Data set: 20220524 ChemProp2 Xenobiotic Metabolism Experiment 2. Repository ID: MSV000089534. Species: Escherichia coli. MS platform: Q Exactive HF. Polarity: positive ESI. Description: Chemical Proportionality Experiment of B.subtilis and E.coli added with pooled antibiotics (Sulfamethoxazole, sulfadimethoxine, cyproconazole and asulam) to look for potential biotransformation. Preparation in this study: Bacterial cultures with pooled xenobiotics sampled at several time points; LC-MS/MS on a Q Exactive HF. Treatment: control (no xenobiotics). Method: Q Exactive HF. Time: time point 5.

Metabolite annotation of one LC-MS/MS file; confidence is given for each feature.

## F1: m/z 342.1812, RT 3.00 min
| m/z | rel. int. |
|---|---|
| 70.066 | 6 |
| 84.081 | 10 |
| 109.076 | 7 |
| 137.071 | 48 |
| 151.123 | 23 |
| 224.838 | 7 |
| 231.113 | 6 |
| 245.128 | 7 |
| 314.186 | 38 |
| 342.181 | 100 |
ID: Ion formula probably C19H24N3O3+. Estimated probability 0.65.

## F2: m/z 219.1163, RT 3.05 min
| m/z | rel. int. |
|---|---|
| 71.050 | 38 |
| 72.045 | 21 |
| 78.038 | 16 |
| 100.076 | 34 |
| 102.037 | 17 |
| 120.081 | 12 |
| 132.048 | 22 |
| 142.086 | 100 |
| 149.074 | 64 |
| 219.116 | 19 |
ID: Fragment formulas: 149.074 C5H13N2OS+, 142.086 C7H12NO2+, 71.050 C4H7O+. Likely formula C9H18N2O2S ([M+H]+, ion C9H19N2O2S+). Class: Carboxylic acids and derivatives. Estimated probability 0.97.
Possible structures for C9H18N2O2S [M+H]+ (probability): CC(C)C(=O)NCCC(=O)NCCS (in silico), p=16% | N-[3-oxo-3-(2-sulfanylethylamino)propyl]butanamide, CCCC(=O)NCCC(=O)NCCS, p=8% | none of these, p=76%

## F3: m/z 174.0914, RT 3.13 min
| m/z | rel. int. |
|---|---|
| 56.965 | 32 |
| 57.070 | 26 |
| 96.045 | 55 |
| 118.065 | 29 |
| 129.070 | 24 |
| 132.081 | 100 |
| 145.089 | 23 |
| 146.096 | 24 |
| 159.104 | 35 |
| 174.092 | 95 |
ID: Fragment formulas: 146.096 C10H12N+, 132.081 C9H10N+, 129.070 C10H9+, 118.065 C8H8N+, 96.045 C5H6NO+. Composition C11H12NO+; not identified further. Estimated probability 0.97.

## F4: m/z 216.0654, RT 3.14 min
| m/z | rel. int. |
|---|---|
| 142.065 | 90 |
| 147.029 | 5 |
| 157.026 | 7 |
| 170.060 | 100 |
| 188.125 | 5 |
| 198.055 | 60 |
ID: Likely formula C12H9NO3 ([M+H]+, ion C12H10NO3+). Estimated probability 0.96.

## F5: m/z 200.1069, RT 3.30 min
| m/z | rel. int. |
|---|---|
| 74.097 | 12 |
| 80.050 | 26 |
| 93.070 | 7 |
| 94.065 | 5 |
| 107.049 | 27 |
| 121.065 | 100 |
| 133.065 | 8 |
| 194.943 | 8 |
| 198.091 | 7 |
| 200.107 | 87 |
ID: Fragment formulas: 133.065 C9H9O+, 121.065 C8H9O+, 107.049 C7H7O+, 80.050 C5H6N+. Composition C13H14NO+; not identified further. Estimated probability 0.98.

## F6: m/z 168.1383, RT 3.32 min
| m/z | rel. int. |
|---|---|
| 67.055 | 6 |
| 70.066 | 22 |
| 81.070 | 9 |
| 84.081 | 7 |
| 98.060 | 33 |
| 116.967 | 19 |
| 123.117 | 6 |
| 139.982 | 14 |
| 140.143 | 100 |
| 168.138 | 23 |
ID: Composition C10H18NO+; not identified further. Estimated probability 1.00.

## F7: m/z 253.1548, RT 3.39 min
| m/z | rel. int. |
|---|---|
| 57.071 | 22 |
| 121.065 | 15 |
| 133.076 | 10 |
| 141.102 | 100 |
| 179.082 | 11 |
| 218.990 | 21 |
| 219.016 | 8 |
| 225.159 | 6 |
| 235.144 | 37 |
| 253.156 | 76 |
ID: Main product ions: 235.144 C13H19N2O2+, 179.082 C9H11N2O2+, 141.102 C7H13N2O+, 133.076 C8H9N2+, 121.065 C8H9O+, 57.071 C4H9+. Likely formula C13H20N2O3 ([M+H]+, ion C13H21N2O3+). Estimated probability 0.88.
Possible structures for C13H20N2O3 [M+H]+ (probability): CC(C)(C)c1cc(NC(=O)C2CCOCC2)no1 (in silico), p=15% | CC1C(=O)N(c2cc(C(C)(C)C)on2)C(O)C1C, p=6% | none of these, p=79%

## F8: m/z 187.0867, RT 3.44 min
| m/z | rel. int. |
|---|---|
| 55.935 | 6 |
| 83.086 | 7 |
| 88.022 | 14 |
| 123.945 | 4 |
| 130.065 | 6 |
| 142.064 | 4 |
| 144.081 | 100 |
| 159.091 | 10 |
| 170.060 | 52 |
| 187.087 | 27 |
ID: Likely formula C11H10N2O ([M+H]+, ion C11H11N2O+). Estimated probability 0.93.
Possible structures for C11H10N2O [M+H]+ (probability): 3,9-dihydro-2H-pyrido[3,4-b]indol-1-ol, OC1=c2[nH]c3ccccc3c2=CCN1, p=22% | 1,2,4,9-tetrahydropyrido[3,4-b]indol-3-one, O=C1Cc2c([nH]c3ccccc23)CN1, p=3% | none of these, p=75%
